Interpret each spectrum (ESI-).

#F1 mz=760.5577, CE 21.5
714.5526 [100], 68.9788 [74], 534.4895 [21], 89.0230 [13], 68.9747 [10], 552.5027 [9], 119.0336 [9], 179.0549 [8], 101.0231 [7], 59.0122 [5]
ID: Ion formula C41H78NO11-; adduct and structure open. Likely class: Sphingolipids. (p = 0.99). RT 786 s.
Peak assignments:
534.4895 = C34H64NO3-
714.5526 = C40H76NO9- loss of CH2O2

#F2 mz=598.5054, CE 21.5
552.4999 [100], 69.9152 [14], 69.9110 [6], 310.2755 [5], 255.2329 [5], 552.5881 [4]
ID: Ion formula C35H68NO6-; adduct and structure open. Likely class: Sphingolipids. (p = 1.00). RT 786 s.
Peak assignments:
255.2329 = C16H31O2-
310.2755 = C19H36NO2-
552.4999 = C34H66NO4- loss of CH2O2

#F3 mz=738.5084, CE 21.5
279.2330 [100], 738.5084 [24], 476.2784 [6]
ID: [M-H]- of PE 18:2_18:2, C41H74NO8P (rule-based lipid annotation). Double-bond positions are not determined. RT 787 s.
Peak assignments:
279.2330 = C18H31O2-
476.2784 = C23H43NO7P-
738.5084 = precursor

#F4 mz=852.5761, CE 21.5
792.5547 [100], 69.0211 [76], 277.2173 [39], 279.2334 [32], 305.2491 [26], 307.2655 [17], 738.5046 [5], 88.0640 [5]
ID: Lipid: PC 38:5 (C46H82NO8P, [M+HCOO]-). Sum composition; the individual chains are not resolved. RT 787 s.
Peak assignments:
277.2173 = C18H29O2-
279.2334 = C18H31O2-
305.2491 = C20H33O2-
792.5547 = C45H79NO8P- loss of C2H4O2

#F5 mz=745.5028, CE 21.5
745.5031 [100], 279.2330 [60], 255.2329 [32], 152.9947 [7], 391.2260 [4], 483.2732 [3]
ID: PG 16:0_18:2, C40H75O10P, [M-H]-; phosphatidylglycerol (or its isomer BMP) by its class-specific fragments. Chain lengths come from the fragments; sn-positions and double-bond positions are open. RT 788 s.
Peak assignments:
255.2329 = C16H31O2-
279.2330 = C18H31O2-
391.2260 = C19H36O6P-
483.2732 = C22H44O9P-
745.5031 = precursor

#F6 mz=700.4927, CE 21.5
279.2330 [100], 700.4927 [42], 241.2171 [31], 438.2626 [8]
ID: phosphatidylethanolamine; PE 15:0_18:2; C38H72NO8P; [M-H]-. Chain lengths come from the fragments; sn-positions and double-bond positions are open. RT 788 s.
Peak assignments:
241.2171 = C15H29O2-
279.2330 = C18H31O2-
438.2626 = C20H41NO7P-
700.4927 = precursor

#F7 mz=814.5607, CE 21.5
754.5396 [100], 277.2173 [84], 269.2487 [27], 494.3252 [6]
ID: Level 3: PC 17:0_18:3 | C43H80NO8P | [M+HCOO]-. Chain lengths come from the fragments; sn-positions and double-bond positions are open. RT 801 s.
Peak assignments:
269.2487 = C17H33O2-
277.2173 = C18H29O2-
494.3252 = C24H49NO7P-
754.5396 = C42H77NO8P- loss of C2H4O2

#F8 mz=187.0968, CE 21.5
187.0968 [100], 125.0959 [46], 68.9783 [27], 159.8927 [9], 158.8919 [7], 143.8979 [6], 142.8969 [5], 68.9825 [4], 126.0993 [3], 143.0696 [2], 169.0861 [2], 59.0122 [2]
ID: Unassigned. RT 801 s.

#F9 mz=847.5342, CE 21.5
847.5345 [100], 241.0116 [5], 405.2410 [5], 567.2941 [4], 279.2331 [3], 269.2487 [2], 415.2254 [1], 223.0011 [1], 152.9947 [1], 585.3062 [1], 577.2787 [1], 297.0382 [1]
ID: Head-group and chain ions give phosphatidylinositol: PI 17:0_18:2, C44H81O13P, [M-H]-. RT 802 s.
Peak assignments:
223.0011 = C6H8O7P-
241.0116 = C6H10O8P-
269.2487 = C17H33O2-
279.2331 = C18H31O2-
297.0382 = C9H14O9P-
405.2410 = C20H38O6P-
415.2254 = C21H36O6P-
567.2941 = C26H48O11P-
577.2787 = C27H46O11P-
847.5345 = precursor

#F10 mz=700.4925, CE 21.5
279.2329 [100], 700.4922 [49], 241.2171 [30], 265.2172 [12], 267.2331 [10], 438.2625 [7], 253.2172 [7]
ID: Lipid: PE 15:0_18:2 (C38H72NO8P, [M-H]-). RT 810 s.
Peak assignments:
241.2171 = C15H29O2-
253.2172 = C16H29O2-
265.2172 = C17H29O2-
267.2331 = C17H31O2-
279.2329 = C18H31O2-
438.2625 = C20H41NO7P-
700.4922 = precursor

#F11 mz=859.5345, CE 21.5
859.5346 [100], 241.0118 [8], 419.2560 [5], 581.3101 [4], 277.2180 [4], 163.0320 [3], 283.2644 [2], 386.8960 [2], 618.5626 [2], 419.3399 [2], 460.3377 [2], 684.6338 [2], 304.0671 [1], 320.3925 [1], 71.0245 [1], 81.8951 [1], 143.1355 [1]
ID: PI 18:0_18:3, C45H81O13P, [M-H]-; phosphatidylinositol by its class-specific fragments. RT 812 s.
Peak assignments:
241.0118 = C6H10O8P-
277.2180 = C18H29O2-
283.2644 = C18H35O2-
419.2560 = C21H40O6P-
581.3101 = C27H50O11P-
859.5346 = precursor

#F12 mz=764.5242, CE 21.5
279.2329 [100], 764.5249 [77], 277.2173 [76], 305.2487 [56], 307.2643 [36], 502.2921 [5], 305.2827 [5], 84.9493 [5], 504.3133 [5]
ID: [M-H]- of PE 38:5, C43H76NO8P (rule-based lipid annotation). RT 816 s.
Peak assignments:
277.2173 = C18H29O2-
279.2329 = C18H31O2-
305.2487 = C20H33O2-
307.2643 = C20H35O2-
764.5249 = precursor

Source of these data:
Sample origin: Solanum lycopersicum
Acquired on: Thermo Q Exactive Plus Orbitrap
Sample: treatment: control (no waterlogging); strain: Moneymaker; extract: isopropanol/chloroform/methanol lipid extraction; material: roots; method: C30 reversed phase, negative mode; chromatography: Reversed phase; Thermo Accucore C30 (150 x 2.1mm,2.6um)
Study: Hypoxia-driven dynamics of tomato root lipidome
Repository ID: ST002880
